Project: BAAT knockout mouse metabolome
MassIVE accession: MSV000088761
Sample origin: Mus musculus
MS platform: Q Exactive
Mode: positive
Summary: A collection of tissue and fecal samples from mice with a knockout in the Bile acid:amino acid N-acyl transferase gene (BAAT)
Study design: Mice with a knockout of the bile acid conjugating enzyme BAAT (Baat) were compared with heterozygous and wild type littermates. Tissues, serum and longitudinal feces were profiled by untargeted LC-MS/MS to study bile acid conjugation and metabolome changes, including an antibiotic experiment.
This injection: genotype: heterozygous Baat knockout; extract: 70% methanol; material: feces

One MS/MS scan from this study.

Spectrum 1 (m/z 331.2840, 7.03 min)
strong (>30%): 81.070 [C6H9+] 249.185 67.054 [C5H7+] 69.070 [C5H9+] 281.211 95.085 [C7H11+] 83.086 [C6H11+] 121.101 [C9H13+] 55.054 [C4H7+] 93.070 [C7H9+] 97.101 [C7H13+] 263.238 79.054 [C6H7+] 107.085 [C8H11+] 109.101 [C8H13+]
medium (5-30%): 119.085 [C9H11+] 135.117 [C10H15+] 147.117 [C11H15+] 281.247 [C18H33O2+ (CH6O2 lost)] 105.070 [C8H9+] 97.065 [C6H9O+] 111.081 [C7H11O+] 133.101 [C10H13+] 137.096 [C9H13O+] 213.163 123.117 [C9H15+] 57.070 [C4H9+] 231.174 111.117 [C8H15+] 245.227 [C18H29+ (CH10O4 lost)] 263.201 149.132 [C11H17+] 125.096 [C8H13O+] 151.112 [C10H15O+] 131.085 [C10H11+] 123.081 [C8H11O+]

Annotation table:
1 (331.2840): Ion C19H39O4+, likely [M+H]+ of C19H38O4; structure open. (p = 0.99).
Candidates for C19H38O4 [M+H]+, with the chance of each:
  0.19 methyl 10,18-dihydroxyoctadecanoate, COC(=O)CCCCCCCCC(O)CCCCCCCCO
  0.14 methyl 9,18-dihydroxyoctadecanoate, COC(=O)CCCCCCCC(O)CCCCCCCCCO
  0.04 methyl 9,10-dihydroxyoctadecanoate, CCCCCCCCC(O)C(O)CCCCCCCC(=O)OC
  0.63 not listed
